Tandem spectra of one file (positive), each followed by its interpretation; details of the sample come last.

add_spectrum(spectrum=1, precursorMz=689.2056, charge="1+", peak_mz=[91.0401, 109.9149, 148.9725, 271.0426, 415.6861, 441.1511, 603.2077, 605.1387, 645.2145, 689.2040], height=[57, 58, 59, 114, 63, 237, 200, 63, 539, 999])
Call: Ion C31H38NaO16+, likely [M+Na]+ of C31H38O16; structure open. Confidence 0.93. Retention 4.9 min.
Fragment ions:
- 148.9725 C3HO7+
- 271.0426 C9H12NaO8+
- 441.1511 C22H26NaO8+
- 645.2145 C30H38NaO14+ (CO2 lost)
- 689.2040 C31H38NaO16+ precursor

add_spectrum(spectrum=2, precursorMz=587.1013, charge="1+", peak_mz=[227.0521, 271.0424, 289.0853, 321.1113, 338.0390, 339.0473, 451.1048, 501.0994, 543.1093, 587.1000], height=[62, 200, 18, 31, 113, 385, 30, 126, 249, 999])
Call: Ion C25H24NaO15+, likely [M+Na]+ of C25H24O15; structure open. Confidence 0.99. Retention 5.0 min.
Fragment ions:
- 227.0521 C8H12NaO6+
- 271.0424 C9H12NaO8+
- 338.0390 C16H11NaO7+•
- 339.0473 C16H12NaO7+
- 451.1048 C24H19O9+ (CH5NaO6 lost)
- 501.0994 C22H22NaO12+ (C3H2O3 lost)
- 543.1093 C24H24NaO13+ (CO2 lost)
- 587.1000 C25H24NaO15+ precursor
Structure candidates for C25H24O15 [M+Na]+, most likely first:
- Isorhamnetin 3-(6''-malonylglucoside), COc1cc(-c2oc3cc(O)cc(O)c3c(=O)c2OC2OC(COC(=O)CC(=O)O)C(O)C(O)C2O)ccc1O (23%)
- COc1cc(O)c2c(=O)c(OC3OC(COC(=O)CC(=O)O)C(O)C(O)C3O)c(-c3ccc(O)c(O)c3)oc2c1 (in silico) (9%)
- COc1ccc(-c2oc3cc(O)cc(O)c3c(=O)c2OC2OC(COC(=O)CC(=O)O)C(O)C(O)C2O)cc1O (in silico) (3%)
- none of these (65%)

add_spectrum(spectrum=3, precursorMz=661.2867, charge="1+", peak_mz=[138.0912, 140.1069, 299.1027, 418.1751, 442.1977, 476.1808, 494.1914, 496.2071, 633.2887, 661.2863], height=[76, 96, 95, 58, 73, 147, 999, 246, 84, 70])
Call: Ion C35H41N4O9+, likely [M+H]+ of C35H40N4O9; structure open. Confidence 0.93. Retention 5.3 min.
Fragment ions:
- 138.0912 C8H12NO+
- 140.1069 C8H14NO+
- 299.1027 C16H15N2O4+
- 418.1751 C24H24N3O4+
- 442.1977 C23H28N3O6+
- 476.1808 C26H26N3O6+ (C9H15NO3 lost)
- 494.1914 C26H28N3O7+ (C9H13NO2 lost)
- 496.2071 C26H30N3O7+ (C9H11NO2 lost)
- 661.2863 C35H41N4O9+ precursor

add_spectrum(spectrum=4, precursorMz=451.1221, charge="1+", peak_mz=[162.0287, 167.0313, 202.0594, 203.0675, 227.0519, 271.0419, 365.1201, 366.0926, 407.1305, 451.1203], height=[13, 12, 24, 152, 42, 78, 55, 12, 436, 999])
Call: Ion C19H24NaO11+, likely [M+Na]+ of C19H24O11; structure open. Likely class: Organooxygen compounds. Confidence 0.97. Retention 5.4 min.
Fragment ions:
- 203.0675 C10H12NaO3+
- 227.0519 C8H12NaO6+
- 271.0419 C9H12NaO8+ (C10H12O3 lost)
- 365.1201 C16H22NaO8+ (C3H2O3 lost)
- 407.1305 C18H24NaO9+ (CO2 lost)
- 451.1203 C19H24NaO11+ precursor

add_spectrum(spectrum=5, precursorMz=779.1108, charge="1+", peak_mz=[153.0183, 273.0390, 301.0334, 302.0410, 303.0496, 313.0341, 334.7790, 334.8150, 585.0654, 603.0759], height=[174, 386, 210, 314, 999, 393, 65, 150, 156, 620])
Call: Ion C36H27O20+, likely [M+H]+ of C36H26O20; structure open. Likely class: Flavonoids. Confidence 0.98. Retention 5.5 min.
Fragment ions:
- 153.0183 C7H5O4+
- 273.0390 C14H9O6+
- 301.0334 C15H9O7+
- 302.0410 C15H10O7+•
- 303.0496 C15H11O7+
- 313.0341 C16H9O7+
- 585.0654 C30H17O13+ (C6H10O7 lost)
- 603.0759 C30H19O14+ (C6H8O6 lost)

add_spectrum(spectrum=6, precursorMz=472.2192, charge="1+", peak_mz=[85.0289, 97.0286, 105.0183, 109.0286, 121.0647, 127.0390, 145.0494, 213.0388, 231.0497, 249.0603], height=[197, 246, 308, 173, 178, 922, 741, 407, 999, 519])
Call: Ion C22H34NO10+, likely [M+NH4]+ of C22H30O10; structure open. Confidence 0.94. Retention 6.2 min.
Fragment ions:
- 85.0289 C4H5O2+
- 97.0286 C5H5O2+
- 105.0183 C3H5O4+
- 109.0286 C6H5O2+
- 121.0647 C8H9O+
- 127.0390 C6H7O3+
- 145.0494 C6H9O4+
- 213.0388 C9H9O6+
- 231.0497 C9H11O7+
- 249.0603 C9H13O8+

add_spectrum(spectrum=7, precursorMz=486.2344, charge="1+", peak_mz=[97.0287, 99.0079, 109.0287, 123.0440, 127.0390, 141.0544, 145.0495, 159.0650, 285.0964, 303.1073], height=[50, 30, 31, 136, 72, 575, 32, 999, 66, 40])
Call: Ion C23H36NO10+, likely [M+NH4]+ of C23H32O10; structure open. Confidence 0.99. Retention 6.3 min.
Fragment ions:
- 97.0287 C5H5O2+
- 123.0440 C7H7O2+
- 127.0390 C6H7O3+
- 141.0544 C7H9O3+
- 159.0650 C7H11O4+
- 285.0964 C13H17O7+

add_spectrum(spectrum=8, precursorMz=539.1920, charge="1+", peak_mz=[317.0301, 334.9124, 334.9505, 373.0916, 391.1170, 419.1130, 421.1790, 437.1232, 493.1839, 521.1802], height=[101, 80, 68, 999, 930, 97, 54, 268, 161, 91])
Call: Formula only (level 4): C29H30O10, [M+H]+. Retention 6.6 min.
Fragment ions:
- 317.0301 C15H9O8+
- 373.0916 C19H17O8+ (C10H14O2 lost)
- 391.1170 C23H19O6+ (C6H12O4 lost)
- 419.1130 C24H19O7+ (C5H12O3 lost)
- 437.1232 C24H21O8+ (C5H10O2 lost)
- 493.1839 C28H29O8+ (CH2O2 lost)
- 521.1802 C29H29O9+ (H2O lost)

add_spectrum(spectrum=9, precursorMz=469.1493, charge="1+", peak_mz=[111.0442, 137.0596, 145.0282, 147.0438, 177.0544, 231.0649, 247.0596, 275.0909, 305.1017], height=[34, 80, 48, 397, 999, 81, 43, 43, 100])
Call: Ion formula C25H25O9+; adduct and structure open. Confidence 0.99. Retention 7.3 min.
Fragment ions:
- 137.0596 C8H9O2+
- 145.0282 C9H5O2+
- 147.0438 C9H7O2+
- 177.0544 C10H9O3+
- 231.0649 C13H11O4+
- 247.0596 C13H11O5+
- 275.0909 C15H15O5+ (C10H10O4 lost)
- 305.1017 C16H17O6+ (C9H8O3 lost)

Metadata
Species: Anethum foeniculum
Mass spectrometer: Orbitrap Fusion
Study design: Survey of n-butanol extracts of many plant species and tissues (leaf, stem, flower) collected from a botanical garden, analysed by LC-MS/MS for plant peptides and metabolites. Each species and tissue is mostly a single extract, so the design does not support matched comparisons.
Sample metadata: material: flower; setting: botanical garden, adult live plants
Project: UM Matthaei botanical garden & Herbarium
